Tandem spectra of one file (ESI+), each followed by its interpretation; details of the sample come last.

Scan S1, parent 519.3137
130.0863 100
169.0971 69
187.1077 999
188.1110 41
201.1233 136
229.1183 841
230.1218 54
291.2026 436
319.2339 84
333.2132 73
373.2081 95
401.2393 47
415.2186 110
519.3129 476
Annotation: Ion C22H43N6O8+, likely [M+H]+ of C22H42N6O8; structure open. Class: Fatty Acyls. Confidence 0.99. Retention time: 100 s.
Fragment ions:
  m/z 130.0863 C6H12NO2+
  m/z 169.0971 C8H13N2O2+
  m/z 187.1077 C8H15N2O3+
  m/z 201.1233 C9H17N2O3+
  m/z 229.1183 C10H17N2O4+
  m/z 291.2026 C12H27N4O4+
  m/z 319.2339 C14H31N4O4+
  m/z 333.2132 C14H29N4O5+ (C8H14N2O3 lost)
  m/z 373.2081 C16H29N4O6+ (C6H14N2O2 lost)
  m/z 401.2393 C18H33N4O6+ (C4H10N2O2 lost)
  m/z 415.2186 C18H31N4O7+ (C4H12N2O lost)
  m/z 519.3129 C22H43N6O8+ precursor

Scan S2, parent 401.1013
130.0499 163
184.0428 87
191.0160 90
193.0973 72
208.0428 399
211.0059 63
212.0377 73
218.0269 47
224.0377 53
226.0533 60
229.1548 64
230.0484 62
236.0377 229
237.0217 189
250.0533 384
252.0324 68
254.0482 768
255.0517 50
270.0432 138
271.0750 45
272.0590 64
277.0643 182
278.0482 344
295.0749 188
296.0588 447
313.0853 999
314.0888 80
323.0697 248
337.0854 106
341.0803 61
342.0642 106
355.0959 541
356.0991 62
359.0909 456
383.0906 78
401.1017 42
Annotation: Ion C16H21N2O8S+, likely [M+H]+ of C16H20N2O8S; structure open. Class: Carboxylic acids and derivatives. Confidence 1.00. Retention time: 101 s.
Fragment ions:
  m/z 130.0499 C5H8NO3+
  m/z 184.0428 C8H10NO2S+
  m/z 191.0160 C10H7O2S+
  m/z 193.0973 C10H13N2O2+
  m/z 208.0428 C10H10NO2S+ (C6H11NO6 lost)
  m/z 211.0059 C9H7O4S+ (C7H14N2O4 lost)
  m/z 212.0377 C9H10NO3S+ (C7H11NO5 lost)
  m/z 218.0269 C11H8NO2S+ (C5H13NO6 lost)
  m/z 224.0377 C10H10NO3S+ (C6H11NO5 lost)
  m/z 226.0533 C10H12NO3S+ (C6H9NO5 lost)
  m/z 230.0484 C9H12NO4S+ (C7H9NO4 lost)
  m/z 236.0377 C11H10NO3S+ (C5H11NO5 lost)
  m/z 237.0217 C11H9O4S+ (C5H12N2O4 lost)
  m/z 250.0533 C12H12NO3S+ (C4H9NO5 lost)
  m/z 252.0324 C11H10NO4S+ (C5H11NO4 lost)
  m/z 254.0482 C11H12NO4S+ (C5H9NO4 lost)
  m/z 270.0432 C11H12NO5S+ (C5H9NO3 lost)
  m/z 271.0750 C11H15N2O4S+ (C5H6O4 lost)
  m/z 272.0590 C11H14NO5S+ (C5H7NO3 lost)
  m/z 277.0643 C13H13N2O3S+ (C3H8O5 lost)
  m/z 278.0482 C13H12NO4S+ (C3H9NO4 lost)
  m/z 295.0749 C13H15N2O4S+ (C3H6O4 lost)
  m/z 296.0588 C13H14NO5S+ (C3H7NO3 lost)
  m/z 313.0853 C13H17N2O5S+ (C3H4O3 lost)
  m/z 323.0697 C14H15N2O5S+ (C2H6O3 lost)
  m/z 337.0854 C15H17N2O5S+ (CH2O2 + H2O lost)
  m/z 341.0803 C14H17N2O6S+ (C2H4O2 lost)
  m/z 342.0642 C14H16NO7S+ (C2H5NO lost)
  m/z 355.0959 C15H19N2O6S+ (CH2O2 lost)
  m/z 359.0909 C14H19N2O7S+ (C2H2O lost)
  m/z 383.0906 C16H19N2O7S+ (H2O lost)
  m/z 401.1017 C16H21N2O8S+ precursor
Chance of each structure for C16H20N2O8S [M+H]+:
  CC(=O)NC(CSc1cc(CC(NC(C)=O)C(=O)O)cc(O)c1O)C(=O)O (in silico), p=0.07
  CC(=O)NC(CSc1c(CC(NC(C)=O)C(=O)O)ccc(O)c1O)C(=O)O (in silico), p=0.03
  not listed, p=0.90

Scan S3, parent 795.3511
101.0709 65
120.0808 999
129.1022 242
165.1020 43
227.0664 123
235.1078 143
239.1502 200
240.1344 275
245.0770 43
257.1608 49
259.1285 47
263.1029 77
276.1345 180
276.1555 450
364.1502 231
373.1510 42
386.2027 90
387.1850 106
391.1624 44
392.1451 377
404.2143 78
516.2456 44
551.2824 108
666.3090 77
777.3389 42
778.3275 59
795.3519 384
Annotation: Ion C34H51N8O14+, likely [M+H]+ of C34H50N8O14; structure open. Confidence 0.99. Retention time: 103 s.
Fragment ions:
  m/z 101.0709 C4H9N2O+
  m/z 120.0808 C8H10N+
  m/z 129.1022 C6H13N2O+
  m/z 165.1020 C9H13N2O+
  m/z 235.1078 C12H15N2O3+
  m/z 240.1344 C11H18N3O3+
  m/z 257.1608 C11H21N4O3+
  m/z 259.1285 C11H19N2O5+
  m/z 276.1345 C14H18N3O3+
  m/z 666.3090 C29H44N7O11+ (C5H7NO3 lost)
  m/z 777.3389 C34H49N8O13+ (H2O lost)
  m/z 778.3275 C34H48N7O14+ (NH3 lost)
  m/z 795.3519 C34H51N8O14+ precursor

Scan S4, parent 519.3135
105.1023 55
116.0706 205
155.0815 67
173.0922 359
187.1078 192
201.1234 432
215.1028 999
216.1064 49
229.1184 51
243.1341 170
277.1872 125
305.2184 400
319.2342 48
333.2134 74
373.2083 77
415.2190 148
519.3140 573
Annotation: Ion C22H43N6O8+, likely [M+H]+ of C22H42N6O8; structure open. Confidence 0.97. Retention time: 106 s.
Fragment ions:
  m/z 105.1023 C4H13N2O+
  m/z 116.0706 C5H10NO2+
  m/z 155.0815 C7H11N2O2+
  m/z 173.0922 C7H13N2O3+
  m/z 187.1078 C8H15N2O3+
  m/z 201.1234 C9H17N2O3+
  m/z 277.1872 C11H25N4O4+
  m/z 305.2184 C13H29N4O4+
  m/z 319.2342 C14H31N4O4+
  m/z 333.2134 C14H29N4O5+ (C8H14N2O3 lost)
  m/z 373.2083 C16H29N4O6+ (C6H14N2O2 lost)
  m/z 415.2190 C18H31N4O7+ (C4H12N2O lost)
  m/z 519.3140 C22H43N6O8+ precursor

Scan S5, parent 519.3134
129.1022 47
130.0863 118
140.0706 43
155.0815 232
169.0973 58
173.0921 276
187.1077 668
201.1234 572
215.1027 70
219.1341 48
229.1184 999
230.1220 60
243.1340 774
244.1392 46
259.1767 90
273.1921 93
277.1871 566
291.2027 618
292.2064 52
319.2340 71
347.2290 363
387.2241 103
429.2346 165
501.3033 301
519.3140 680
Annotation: Ion C22H43N6O8+, likely [M+H]+ of C22H42N6O8; structure open. Confidence 0.99. Retention time: 111 s.
Fragment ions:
  m/z 129.1022 C6H13N2O+
  m/z 130.0863 C6H12NO2+
  m/z 140.0706 C7H10NO2+
  m/z 155.0815 C7H11N2O2+
  m/z 169.0973 C8H13N2O2+
  m/z 173.0921 C7H13N2O3+
  m/z 187.1077 C8H15N2O3+
  m/z 201.1234 C9H17N2O3+
  m/z 215.1027 C9H15N2O4+
  m/z 259.1767 C11H23N4O3+
  m/z 273.1921 C12H25N4O3+
  m/z 277.1871 C11H25N4O4+
  m/z 291.2027 C12H27N4O4+
  m/z 319.2340 C14H31N4O4+
  m/z 347.2290 C15H31N4O5+ (C7H12N2O3 lost)
  m/z 387.2241 C17H31N4O6+ (C5H12N2O2 lost)
  m/z 429.2346 C19H33N4O7+ (C3H10N2O lost)
  m/z 501.3033 C22H41N6O7+ (H2O lost)
  m/z 519.3140 C22H43N6O8+ precursor
Chance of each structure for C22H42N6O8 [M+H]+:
  CC(=O)N(O)CCCCNC(=O)CCC(=O)N(O)CCCCCNC(=O)CCC(=O)N(O)CCCN (in silico), p=0.13
  NCCCN(O)C(=O)CCC(=O)NCCCCCN(O)C(=O)CCC(=O)NCCCCCN(O)C=O (in silico), p=0.04
  not listed, p=0.83

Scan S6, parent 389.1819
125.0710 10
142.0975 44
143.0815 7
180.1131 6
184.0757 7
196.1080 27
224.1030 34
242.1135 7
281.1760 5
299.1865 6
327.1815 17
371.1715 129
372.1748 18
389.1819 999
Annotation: Ion formula C19H25N4O5+; adduct and structure open. Confidence 0.96. Retention time: 111 s.
Fragment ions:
  m/z 125.0710 C6H9N2O+
  m/z 142.0975 C6H12N3O+
  m/z 143.0815 C6H11N2O2+
  m/z 180.1131 C9H14N3O+
  m/z 184.0757 C12H10NO+
  m/z 196.1080 C9H14N3O2+ (C10H11NO3 lost)
  m/z 224.1030 C10H14N3O3+ (C9H11NO2 lost)
  m/z 242.1135 C10H16N3O4+ (C9H9NO lost)
  m/z 299.1865 C17H23N4O+ (C2H2O4 lost)
  m/z 327.1815 C18H23N4O2+ (CH2O3 lost)
  m/z 371.1715 C19H23N4O4+ (H2O lost)
  m/z 389.1819 C19H25N4O5+ precursor

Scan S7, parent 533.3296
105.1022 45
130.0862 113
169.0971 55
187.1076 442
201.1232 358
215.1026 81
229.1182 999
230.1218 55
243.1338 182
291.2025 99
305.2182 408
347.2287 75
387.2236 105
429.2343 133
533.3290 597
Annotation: Ion C23H45N6O8+, likely [M+H]+ of C23H44N6O8; structure open. Confidence 1.00. Retention time: 114 s.
Fragment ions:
  m/z 105.1022 C4H13N2O+
  m/z 130.0862 C6H12NO2+
  m/z 169.0971 C8H13N2O2+
  m/z 187.1076 C8H15N2O3+
  m/z 201.1232 C9H17N2O3+
  m/z 215.1026 C9H15N2O4+
  m/z 229.1182 C10H17N2O4+
  m/z 243.1338 C11H19N2O4+
  m/z 291.2025 C12H27N4O4+
  m/z 305.2182 C13H29N4O4+
  m/z 347.2287 C15H31N4O5+ (C8H14N2O3 lost)
  m/z 387.2236 C17H31N4O6+ (C6H14N2O2 lost)
  m/z 429.2343 C19H33N4O7+ (C4H12N2O lost)
  m/z 533.3290 C23H45N6O8+ precursor

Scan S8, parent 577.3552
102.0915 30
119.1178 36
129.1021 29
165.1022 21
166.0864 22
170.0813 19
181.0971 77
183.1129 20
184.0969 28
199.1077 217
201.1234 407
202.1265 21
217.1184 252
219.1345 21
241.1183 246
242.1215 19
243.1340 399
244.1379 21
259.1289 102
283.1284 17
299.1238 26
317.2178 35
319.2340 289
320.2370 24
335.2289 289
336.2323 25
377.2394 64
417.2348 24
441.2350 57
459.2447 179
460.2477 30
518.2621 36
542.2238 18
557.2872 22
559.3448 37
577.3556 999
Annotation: Ion C25H49N6O9+, likely [M+H]+ of C25H48N6O9; structure open. Confidence 0.99. Retention time: 115 s.
Fragment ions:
  m/z 102.0915 C5H12NO+
  m/z 119.1178 C5H15N2O+
  m/z 129.1021 C6H13N2O+
  m/z 165.1022 C9H13N2O+
  m/z 166.0864 C9H12NO2+
  m/z 170.0813 C8H12NO3+
  m/z 181.0971 C9H13N2O2+
  m/z 183.1129 C9H15N2O2+
  m/z 184.0969 C9H14NO3+
  m/z 199.1077 C9H15N2O3+
  m/z 201.1234 C9H17N2O3+
  m/z 217.1184 C9H17N2O4+
  m/z 283.1284 C13H19N2O5+
  m/z 317.2178 C14H29N4O4+
  m/z 319.2340 C14H31N4O4+
  m/z 335.2289 C14H31N4O5+
  m/z 377.2394 C16H33N4O6+
  m/z 417.2348 C18H33N4O7+ (C7H16N2O2 lost)
  m/z 441.2350 C22H35NO8+•
  m/z 459.2447 C20H35N4O8+ (C5H14N2O lost)
  m/z 559.3448 C25H47N6O8+ (H2O lost)
  m/z 577.3556 C25H49N6O9+ precursor

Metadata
Species: Streptomyces sp.
Mass spectrometer: Q Exactive
Material: culture extract
Time: 14 days
Method: C18 reversed phase, positive mode DDA, Q Exactive
Extract: methanol
Medium: ISP-2 agar
Study: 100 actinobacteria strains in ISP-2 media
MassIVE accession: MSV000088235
